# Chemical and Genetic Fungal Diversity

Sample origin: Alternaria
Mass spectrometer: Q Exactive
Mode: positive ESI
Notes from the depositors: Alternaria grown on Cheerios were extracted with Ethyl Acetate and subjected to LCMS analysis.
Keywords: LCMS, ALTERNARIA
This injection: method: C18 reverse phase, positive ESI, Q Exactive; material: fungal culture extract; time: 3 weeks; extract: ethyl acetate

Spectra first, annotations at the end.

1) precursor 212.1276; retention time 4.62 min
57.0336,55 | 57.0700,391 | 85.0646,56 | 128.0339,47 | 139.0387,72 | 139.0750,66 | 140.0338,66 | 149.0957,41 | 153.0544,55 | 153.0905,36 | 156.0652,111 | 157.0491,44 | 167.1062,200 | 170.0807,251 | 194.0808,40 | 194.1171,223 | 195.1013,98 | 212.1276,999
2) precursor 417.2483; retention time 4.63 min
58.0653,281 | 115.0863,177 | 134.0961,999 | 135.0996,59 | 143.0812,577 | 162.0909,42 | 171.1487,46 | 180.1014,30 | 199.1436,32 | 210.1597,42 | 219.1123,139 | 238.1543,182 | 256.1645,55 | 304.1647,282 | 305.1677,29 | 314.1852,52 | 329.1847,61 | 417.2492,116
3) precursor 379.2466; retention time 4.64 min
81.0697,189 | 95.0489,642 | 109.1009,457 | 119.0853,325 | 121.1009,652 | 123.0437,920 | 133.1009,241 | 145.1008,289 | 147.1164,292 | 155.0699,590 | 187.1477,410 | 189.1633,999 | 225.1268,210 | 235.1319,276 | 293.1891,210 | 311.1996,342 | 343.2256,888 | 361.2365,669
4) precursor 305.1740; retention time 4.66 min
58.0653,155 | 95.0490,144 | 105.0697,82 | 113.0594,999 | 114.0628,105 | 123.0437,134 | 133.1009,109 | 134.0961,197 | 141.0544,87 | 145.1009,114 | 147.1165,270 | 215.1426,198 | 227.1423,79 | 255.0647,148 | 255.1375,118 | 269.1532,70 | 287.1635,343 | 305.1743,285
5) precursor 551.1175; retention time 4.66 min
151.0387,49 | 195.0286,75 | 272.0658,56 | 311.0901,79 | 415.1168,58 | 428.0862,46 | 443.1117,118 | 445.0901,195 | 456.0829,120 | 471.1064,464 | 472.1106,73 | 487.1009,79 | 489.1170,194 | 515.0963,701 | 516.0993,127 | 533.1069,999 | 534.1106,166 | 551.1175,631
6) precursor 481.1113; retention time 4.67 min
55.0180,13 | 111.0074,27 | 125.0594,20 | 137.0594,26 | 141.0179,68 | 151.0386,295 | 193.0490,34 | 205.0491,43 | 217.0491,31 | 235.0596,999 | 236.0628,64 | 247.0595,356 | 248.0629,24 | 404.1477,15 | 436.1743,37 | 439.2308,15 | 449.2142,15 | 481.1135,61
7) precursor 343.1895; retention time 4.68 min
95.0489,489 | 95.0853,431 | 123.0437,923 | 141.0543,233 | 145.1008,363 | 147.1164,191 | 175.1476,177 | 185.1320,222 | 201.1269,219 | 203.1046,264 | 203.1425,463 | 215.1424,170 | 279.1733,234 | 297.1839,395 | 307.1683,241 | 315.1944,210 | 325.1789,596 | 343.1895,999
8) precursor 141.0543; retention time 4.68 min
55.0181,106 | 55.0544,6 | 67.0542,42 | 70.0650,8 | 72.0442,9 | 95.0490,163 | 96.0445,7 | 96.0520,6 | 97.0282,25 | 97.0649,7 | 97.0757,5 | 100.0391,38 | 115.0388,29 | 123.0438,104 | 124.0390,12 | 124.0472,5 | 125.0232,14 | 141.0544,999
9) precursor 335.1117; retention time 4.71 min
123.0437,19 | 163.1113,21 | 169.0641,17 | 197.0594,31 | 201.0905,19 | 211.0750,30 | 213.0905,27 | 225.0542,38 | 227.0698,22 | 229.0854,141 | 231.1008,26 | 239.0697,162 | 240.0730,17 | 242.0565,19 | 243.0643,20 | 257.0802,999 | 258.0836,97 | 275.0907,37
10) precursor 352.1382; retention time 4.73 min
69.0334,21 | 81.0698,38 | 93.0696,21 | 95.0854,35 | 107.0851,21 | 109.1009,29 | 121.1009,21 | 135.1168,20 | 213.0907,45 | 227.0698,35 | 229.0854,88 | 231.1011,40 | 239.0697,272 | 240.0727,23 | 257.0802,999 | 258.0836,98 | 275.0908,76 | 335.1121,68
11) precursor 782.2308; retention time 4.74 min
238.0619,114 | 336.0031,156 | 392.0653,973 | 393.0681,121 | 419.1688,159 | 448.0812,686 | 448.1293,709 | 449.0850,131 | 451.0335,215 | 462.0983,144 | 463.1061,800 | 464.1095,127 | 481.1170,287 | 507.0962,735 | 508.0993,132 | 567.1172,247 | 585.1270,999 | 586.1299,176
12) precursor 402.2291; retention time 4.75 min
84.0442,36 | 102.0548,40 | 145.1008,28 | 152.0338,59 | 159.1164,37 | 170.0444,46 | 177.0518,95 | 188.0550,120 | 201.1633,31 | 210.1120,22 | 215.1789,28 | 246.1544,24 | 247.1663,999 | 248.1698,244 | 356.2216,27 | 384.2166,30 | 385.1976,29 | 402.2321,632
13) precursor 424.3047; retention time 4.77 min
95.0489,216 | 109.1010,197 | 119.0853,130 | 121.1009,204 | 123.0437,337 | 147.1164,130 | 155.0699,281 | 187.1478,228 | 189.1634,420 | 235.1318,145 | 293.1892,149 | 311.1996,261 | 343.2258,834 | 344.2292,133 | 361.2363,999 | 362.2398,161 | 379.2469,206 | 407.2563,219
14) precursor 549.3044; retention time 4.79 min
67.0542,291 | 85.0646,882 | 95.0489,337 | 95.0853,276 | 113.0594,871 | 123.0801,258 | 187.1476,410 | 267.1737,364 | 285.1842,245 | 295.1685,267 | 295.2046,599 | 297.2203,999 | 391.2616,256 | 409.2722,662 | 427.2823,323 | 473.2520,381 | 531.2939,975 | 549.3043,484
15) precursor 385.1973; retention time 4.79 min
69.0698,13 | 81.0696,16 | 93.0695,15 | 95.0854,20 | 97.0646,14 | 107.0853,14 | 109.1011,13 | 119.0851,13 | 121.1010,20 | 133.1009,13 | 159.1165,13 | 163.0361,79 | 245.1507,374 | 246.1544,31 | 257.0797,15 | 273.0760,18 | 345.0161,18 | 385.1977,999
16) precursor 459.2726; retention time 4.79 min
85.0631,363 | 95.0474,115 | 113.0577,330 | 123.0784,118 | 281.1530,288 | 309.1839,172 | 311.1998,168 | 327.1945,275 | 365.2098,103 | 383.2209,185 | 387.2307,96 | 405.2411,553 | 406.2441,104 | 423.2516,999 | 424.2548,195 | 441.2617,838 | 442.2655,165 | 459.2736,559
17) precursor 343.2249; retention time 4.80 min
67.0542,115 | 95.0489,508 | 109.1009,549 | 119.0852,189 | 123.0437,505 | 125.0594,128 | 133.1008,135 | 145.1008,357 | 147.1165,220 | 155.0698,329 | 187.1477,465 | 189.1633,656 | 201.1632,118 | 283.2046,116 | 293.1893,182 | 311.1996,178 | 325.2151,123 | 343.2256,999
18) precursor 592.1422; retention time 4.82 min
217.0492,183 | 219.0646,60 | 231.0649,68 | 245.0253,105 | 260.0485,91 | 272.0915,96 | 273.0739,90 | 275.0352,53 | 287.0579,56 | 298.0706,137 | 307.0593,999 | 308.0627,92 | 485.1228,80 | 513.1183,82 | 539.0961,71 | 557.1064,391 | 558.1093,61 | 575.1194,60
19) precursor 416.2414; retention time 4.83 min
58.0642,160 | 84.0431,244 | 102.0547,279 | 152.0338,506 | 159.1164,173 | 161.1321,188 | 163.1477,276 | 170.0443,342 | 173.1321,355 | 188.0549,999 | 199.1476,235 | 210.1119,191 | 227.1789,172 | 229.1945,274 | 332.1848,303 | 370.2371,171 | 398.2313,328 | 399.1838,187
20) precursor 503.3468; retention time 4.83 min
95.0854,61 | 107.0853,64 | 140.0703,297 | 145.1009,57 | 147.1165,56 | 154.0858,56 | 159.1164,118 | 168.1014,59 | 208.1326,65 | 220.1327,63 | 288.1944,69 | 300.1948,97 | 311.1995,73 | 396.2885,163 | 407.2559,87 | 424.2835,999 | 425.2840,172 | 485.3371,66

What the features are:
1 (212.1276): Ion C11H18NO3+, likely [M+H]+ of C11H17NO3; structure open. (p = 0.87).
Fragment ions: 57.0336 C3H5O+ (C8H13NO2 lost) | 57.0700 C4H9+ (C7H9NO3 lost) | 85.0646 C5H9O+ (C6H9NO2 lost) | 128.0339 C5H6NO3+ (C6H12 lost) | 139.0387 C7H7O3+ (C4H11N lost) | 139.0750 C8H11O2+ (C3H7NO lost) | 140.0338 C6H6NO3+ (C5H12 lost) | 149.0957 C10H13O+ (CH5NO2 lost) | 153.0544 C8H9O3+ (C3H9N lost) | 153.0905 C9H13O2+ (C2H5NO lost) | 156.0652 C7H10NO3+ (C4H8 lost) | 167.1062 C10H15O2+ (CH3NO lost) | 170.0807 C8H12NO3+ (C3H6 lost) | 194.1171 C11H16NO2+ (H2O lost) | 195.1013 C11H15O3+ (NH3 lost) | 212.1276 precursor
2 (417.2483): Ion C22H33N4O4+, likely [M+H]+ of C22H32N4O4; structure open. Likely class: Carboxylic acids and derivatives.
Fragment ions: 58.0653 C3H8N+ | 115.0863 C5H11N2O+ | 134.0961 C9H12N+ | 143.0812 C6H11N2O2+ | 162.0909 C10H12NO+ | 171.1487 C9H19N2O+ | 210.1597 C11H20N3O+ | 219.1123 C12H15N2O2+ (C10H18N2O2 lost) | 238.1543 C12H20N3O2+ (C10H13NO2 lost) | 256.1645 C12H22N3O3+ (C10H11NO lost) | 304.1647 C16H22N3O3+ (C6H11NO lost) | 314.1852 C18H24N3O2+ (C4H9NO2 lost) | 329.1847 C19H25N2O3+ (C3H8N2O lost) | 417.2492 precursor
Candidates for C22H32N4O4 [M+H]+, with the chance of each: CC(C)CC1N=C(O)C(C)N(C)C(=O)CN=C(O)C(Cc2ccccc2)N(C)C1=O 0.14 | CC(C)CC1NC(=O)C(Cc2ccccc2)N(C)C(=O)CNC(=O)C(C)N(C)C1=O (in silico) 0.03 | something else 0.83
3 (379.2466): Ion formula C22H35O5+; adduct and structure open. Likely class: Prenol lipids.
Fragment ions: 81.0697 C6H9+ | 95.0489 C6H7O+ | 109.1009 C8H13+ | 119.0853 C9H11+ | 123.0437 C7H7O2+ | 133.1009 C10H13+ | 145.1008 C11H13+ | 147.1164 C11H15+ | 155.0699 C8H11O3+ | 187.1477 C14H19+ (C8H16O5 lost) | 189.1633 C14H21+ (C8H14O5 lost) | 235.1319 C14H19O3+ (C8H16O2 lost) | 293.1891 C21H25O+ (CH10O4 lost) | 311.1996 C21H27O2+ (CH8O3 lost) | 343.2256 C22H31O3+ (2 H2O lost) | 361.2365 C22H33O4+ (H2O lost)
4 (305.1740): Ion formula C18H25O4+; adduct and structure open.
Fragment ions: 95.0490 C6H7O+ | 105.0697 C8H9+ | 113.0594 C6H9O2+ (C12H16O2 lost) | 123.0437 C7H7O2+ (C11H18O2 lost) | 133.1009 C10H13+ (C8H12O4 lost) | 141.0544 C7H9O3+ (C11H16O lost) | 145.1009 C11H13+ (C7H12O4 lost) | 147.1165 C11H15+ (C7H10O4 lost) | 215.1426 C15H19O+ (C3H6O3 lost) | 227.1423 C16H19O+ (C2H6O3 lost) | 255.1375 C17H19O2+ (CH6O2 lost) | 269.1532 C18H21O2+ (2 H2O lost) | 287.1635 C18H23O3+ (H2O lost) | 305.1743 precursor
5 (551.1175): Ion C28H23O12+, likely [M+H]+ of C28H22O12; structure open.
Fragment ions: 151.0387 C8H7O3+ | 195.0286 C9H7O5+ | 311.0901 C18H15O5+ | 415.1168 C25H19O6+ (C3H4O6 lost) | 443.1117 C26H19O7+ (C2H4O5 lost) | 445.0901 C25H17O8+ (C3H6O4 lost) | 456.0829 C26H16O8+• | 471.1064 C27H19O8+ (CH4O4 lost) | 487.1009 C27H19O9+ (CH2O2 + H2O lost) | 489.1170 C27H21O9+ (CH2O3 lost) | 515.0963 C28H19O10+ (2 H2O lost) | 533.1069 C28H21O11+ (H2O lost) | 551.1175 precursor
6 (481.1113): Ion C25H21O10+, likely [M+H]+ of C25H20O10; structure open.
Fragment ions: 141.0179 C6H5O4+ | 151.0386 C8H7O3+ | 205.0491 C11H9O4+ | 235.0596 C12H11O5+ | 247.0595 C13H11O5+ | 481.1135 precursor
7 (343.1895): Ion formula C21H27O4+; adduct and structure open. Likely class: Prenol lipids.
Fragment ions: 95.0489 C6H7O+ | 95.0853 C7H11+ | 123.0437 C7H7O2+ | 141.0543 C7H9O3+ | 145.1008 C11H13+ (C10H14O4 lost) | 147.1164 C11H15+ (C10H12O4 lost) | 175.1476 C13H19+ (C8H8O4 lost) | 185.1320 C14H17+ (C7H10O4 lost) | 201.1269 C14H17O+ (C7H10O3 lost) | 203.1425 C14H19O+ (C7H8O3 lost) | 215.1424 C15H19O+ (C6H8O3 lost) | 279.1733 C20H23O+ (CH2O2 + H2O lost) | 297.1839 C20H25O2+ (CH2O2 lost) | 307.1683 C21H23O2+ (2 H2O lost) | 315.1944 C20H27O3+ (CO lost) | 325.1789 C21H25O3+ (H2O lost) | 343.1895 precursor
8 (141.0543): Ion formula C7H9O3+; adduct and structure open. (p = 1.00).
Fragment ions: 55.0181 C3H3O+ (C4H6O2 lost) | 67.0542 C5H7+ (C2H2O3 lost) | 95.0490 C6H7O+ (CH2O2 lost) | 97.0282 C5H5O2+ (C2H4O lost) | 97.0649 C6H9O+ (CO2 lost) | 115.0388 C5H7O3+ (C2H2 lost) | 123.0438 C7H7O2+ (H2O lost) | 125.0232 C6H5O3+ (CH4 lost) | 141.0544 precursor
9 (335.1117): Ion formula C17H19O7+; adduct and structure open.
Fragment ions: 229.0854 C14H13O3+ (C3H6O4 lost) | 239.0697 C15H11O3+ (C2H8O4 lost) | 257.0802 C15H13O4+ (C2H6O3 lost)
10 (352.1382): Ion C17H22NO7+, likely [M+NH4]+ of C17H18O7; structure open.
Fragment ions: 213.0907 C14H13O2+ (C3H9NO5 lost) | 229.0854 C14H13O3+ (C3H9NO4 lost) | 231.1011 C14H15O3+ (C3H7NO4 lost) | 239.0697 C15H11O3+ (C2H11NO4 lost) | 257.0802 C15H13O4+ (C2H9NO3 lost) | 275.0908 C15H15O5+ (C2H7NO2 lost) | 335.1121 C17H19O7+ (NH3 lost)
11 (782.2308): No annotation.
12 (402.2291): No confident match or formula.
13 (424.3047): Ion C24H42NO5+, likely [M+NH4]+ of C24H38O5; structure open. Likely class: Prenol lipids. (p = 0.98).
Fragment ions: 95.0489 C6H7O+ | 109.1010 C8H13+ | 119.0853 C9H11+ | 123.0437 C7H7O2+ | 147.1164 C11H15+ | 155.0699 C8H11O3+ | 187.1478 C14H19+ | 189.1634 C14H21+ | 235.1318 C14H19O3+ (C10H23NO2 lost) | 293.1892 C21H25O+ (C3H17NO4 lost) | 311.1996 C21H27O2+ (C3H15NO3 lost) | 343.2258 C22H31O3+ (C2H11NO2 lost) | 361.2363 C22H33O4+ (C2H9NO lost) | 379.2469 C22H35O5+ (C2H7N lost)
14 (549.3044): Ion formula C30H45O9+; adduct and structure open. Likely class: Steroids and steroid derivatives.
Fragment ions: 67.0542 C5H7+ | 85.0646 C5H9O+ | 95.0489 C6H7O+ | 95.0853 C7H11+ | 113.0594 C6H9O2+ | 123.0801 C8H11O+ | 187.1476 C14H19+ | 267.1737 C19H23O+ | 285.1842 C19H25O2+ | 295.1685 C20H23O2+ | 295.2046 C21H27O+ | 297.2203 C21H29O+ | 391.2616 C27H35O2+ (C3H10O7 lost) | 409.2722 C27H37O3+ (C3H8O6 lost) | 427.2823 C27H39O4+ (C3H6O5 lost) | 473.2520 C27H37O7+ (C3H8O2 lost) | 531.2939 C30H43O8+ (H2O lost) | 549.3043 precursor
15 (385.1973): Ion C21H30NaO5+, likely [M+Na]+ of C21H30O5; structure open.
Fragment ions: 81.0696 C6H9+ | 95.0854 C7H11+ | 163.0361 C7H8NaO3+ | 245.1507 C14H22NaO2+ (C7H8O3 lost) | 385.1977 precursor
16 (459.2726): Ion formula C27H39O6+; adduct and structure open. (p = 1.00).
Fragment ions: 281.1530 C19H21O2+ (C8H18O4 lost) | 309.1839 C21H25O2+ (C6H14O4 lost) | 311.1998 C21H27O2+ (C6H12O4 lost) | 327.1945 C21H27O3+ (C6H12O3 lost) | 365.2098 C24H29O3+ (C3H10O3 lost) | 383.2209 C24H31O4+ (C3H8O2 lost) | 387.2307 C27H31O2+ (H8O4 lost) | 405.2411 C27H33O3+ (3 H2O lost) | 423.2516 C27H35O4+ (2 H2O lost) | 441.2617 C27H37O5+ (H2O lost) | 459.2736 precursor
17 (343.2249): Ion formula C22H31O3+; adduct and structure open. Possibly formed in the source. (p = 1.00).
Fragment ions: 67.0542 C5H7+ | 95.0489 C6H7O+ | 109.1009 C8H13+ | 119.0852 C9H11+ | 123.0437 C7H7O2+ | 125.0594 C7H9O2+ | 133.1008 C10H13+ | 145.1008 C11H13+ (C11H18O3 lost) | 147.1165 C11H15+ (C11H16O3 lost) | 155.0698 C8H11O3+ (C14H20 lost) | 187.1477 C14H19+ (C8H12O3 lost) | 189.1633 C14H21+ (C8H10O3 lost) | 201.1632 C15H21+ (C7H10O3 lost) | 283.2046 C20H27O+ (C2H4O2 lost) | 293.1893 C21H25O+ (CH6O2 lost) | 311.1996 C21H27O2+ (CH4O lost) | 325.2151 C22H29O2+ (H2O lost) | 343.2256 precursor
18 (592.1422): Ion C30H26NO12+, likely [M+NH4]+ of C30H22O12; structure open.
Fragment ions: 217.0492 C12H9O4+ | 219.0646 C12H11O4+ | 231.0649 C13H11O4+ | 272.0915 C15H14NO4+ | 298.0706 C16H12NO5+ | 307.0593 C18H11O5+ | 485.1228 C28H21O8+ (C2H5NO4 lost) | 513.1183 C29H21O9+ (CH5NO3 lost) | 539.0961 C30H19O10+ (2 H2O + NH3 lost) | 557.1064 C30H21O11+ (H2O + NH3 lost)
19 (416.2414): Ion C24H34NO5+, likely [M+H]+ of C24H33NO5; structure open. (p = 0.98).
Fragment ions: 58.0642 C3H8N+ | 102.0547 C4H8NO2+ | 152.0338 C7H6NO3+ | 159.1164 C12H15+ | 161.1321 C12H17+ | 163.1477 C12H19+ | 170.0443 C7H8NO4+ | 173.1321 C13H17+ | 188.0549 C7H10NO5+ | 199.1476 C15H19+ | 210.1119 C11H16NO3+ | 227.1789 C17H23+ (C7H11NO5 lost) | 229.1945 C17H25+ (C7H9NO5 lost) | 332.1848 C19H26NO4+ (C5H8O lost) | 370.2371 C23H32NO3+ (CH2O2 lost) | 398.2313 C24H32NO4+ (H2O lost)
20 (503.3468): Ion formula C29H47N2O5+; adduct and structure open.
Fragment ions: 95.0854 C7H11+ | 107.0853 C8H11+ | 140.0703 C7H10NO2+ | 145.1009 C11H13+ | 147.1165 C11H15+ | 154.0858 C8H12NO2+ | 159.1164 C12H15+ | 168.1014 C9H14NO2+ | 208.1326 C12H18NO2+ | 220.1327 C13H18NO2+ | 288.1944 C18H26NO2+ | 300.1948 C19H26NO2+ | 311.1995 C21H27O2+ (C8H20N2O3 lost) | 396.2885 C26H38NO2+ (C3H9NO3 lost) | 407.2559 C27H35O3+ (C2H12N2O2 lost) | 424.2835 C27H38NO3+ (C2H9NO2 lost) | 485.3371 C29H45N2O4+ (H2O lost)
